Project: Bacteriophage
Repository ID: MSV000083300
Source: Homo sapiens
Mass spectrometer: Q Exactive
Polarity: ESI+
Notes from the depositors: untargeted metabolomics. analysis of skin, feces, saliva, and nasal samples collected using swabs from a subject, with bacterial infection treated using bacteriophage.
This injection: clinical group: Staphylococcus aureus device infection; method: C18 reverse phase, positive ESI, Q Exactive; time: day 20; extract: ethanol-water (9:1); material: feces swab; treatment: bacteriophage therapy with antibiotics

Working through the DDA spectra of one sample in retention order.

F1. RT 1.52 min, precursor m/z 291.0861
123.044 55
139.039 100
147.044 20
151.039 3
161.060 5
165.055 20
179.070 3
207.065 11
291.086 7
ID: Fragment formulas: 207.065 C11H11O4+, 165.055 C9H9O3+, 161.060 C10H9O2+, 147.044 C9H7O2+, 139.039 C7H7O3+, 123.044 C7H7O2+. epicatechin, C15H14O6, [M+H]+, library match (level 2). SMILES Oc1cc(O)c2c(c1)OC(c1ccc(O)c(O)c1)C(O)C2 Alternative with the same formula: 3`,4,4`,5,7-Pentahydroxyflavan (Oc1cc(O)c2c(c1)OC(c1ccc(O)c(O)c1)CC2O).

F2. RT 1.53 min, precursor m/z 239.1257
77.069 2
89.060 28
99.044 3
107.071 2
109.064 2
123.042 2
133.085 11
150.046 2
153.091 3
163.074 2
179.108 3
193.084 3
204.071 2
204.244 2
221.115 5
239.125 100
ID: C11H20NaO4+; most likely C11H20O4 as [M+Na]+. No structure assigned.

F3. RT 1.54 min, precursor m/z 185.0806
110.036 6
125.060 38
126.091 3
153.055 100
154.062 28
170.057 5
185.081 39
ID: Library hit: 3,4,5-Trimethoxyphenol; C9H12O4; [M+H]+; COc1cc(O)cc(OC)c1OC. Belongs to Phenols.

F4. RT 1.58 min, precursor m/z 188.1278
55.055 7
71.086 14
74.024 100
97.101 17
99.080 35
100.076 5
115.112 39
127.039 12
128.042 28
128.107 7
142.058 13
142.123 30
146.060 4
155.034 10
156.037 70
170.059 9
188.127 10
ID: C9H18NO3+; most likely C9H17NO3 as [M+H]+. No structure assigned. Class: Carboxylic acids and derivatives.
Structure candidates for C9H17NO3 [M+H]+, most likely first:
2-amino-4-oxononanoic acid, CCCCCC(=O)CC(N)C(=O)O, p=51%
not listed, p=49%

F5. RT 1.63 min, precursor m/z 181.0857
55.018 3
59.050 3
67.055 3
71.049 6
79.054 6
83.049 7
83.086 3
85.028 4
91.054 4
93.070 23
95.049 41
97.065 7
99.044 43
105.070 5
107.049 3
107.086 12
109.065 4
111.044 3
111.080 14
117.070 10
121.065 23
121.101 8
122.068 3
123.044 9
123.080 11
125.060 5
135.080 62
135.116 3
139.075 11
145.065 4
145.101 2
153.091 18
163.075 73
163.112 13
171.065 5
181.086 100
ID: Peaks explained: 163.075 C10H11O2+, 135.080 C9H11O+. The ion is C10H13O3+.

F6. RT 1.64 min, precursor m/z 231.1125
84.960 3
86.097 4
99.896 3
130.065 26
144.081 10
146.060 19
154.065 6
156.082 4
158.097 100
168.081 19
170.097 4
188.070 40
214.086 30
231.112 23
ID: Tetrahydroharman-3-carboxylic acid, C13H14N2O2, [M+H]+, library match (level 2). SMILES CC1NC(C(=O)O)Cc2c1[nH]c1ccccc21. Class: Harmala alkaloids.

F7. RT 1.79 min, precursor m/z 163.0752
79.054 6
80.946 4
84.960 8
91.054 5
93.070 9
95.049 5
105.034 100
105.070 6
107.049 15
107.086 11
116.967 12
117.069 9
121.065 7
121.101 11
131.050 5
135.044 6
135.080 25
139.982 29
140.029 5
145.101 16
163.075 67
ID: The ion is C10H11O2+.
Structure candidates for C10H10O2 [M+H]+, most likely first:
Allyl benzoate, C=CCOC(=O)c1ccccc1, p=30%
Benzoylacetone, CC(=O)CC(=O)c1ccccc1, p=10%
cyclopropyl benzoate, O=C(OC1CC1)c1ccccc1, p=6%
not listed, p=54%

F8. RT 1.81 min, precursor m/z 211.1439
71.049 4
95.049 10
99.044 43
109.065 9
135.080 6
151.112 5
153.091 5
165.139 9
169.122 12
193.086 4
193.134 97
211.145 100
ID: C11H19N2O2+; most likely C11H18N2O2 as [M+H]+. No structure assigned.
Structure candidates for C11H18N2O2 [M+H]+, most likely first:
8-(1H-imidazol-5-yl)octanoic acid, O=C(O)CCCCCCCc1cnc[nH]1, p=49%
not listed, p=51%
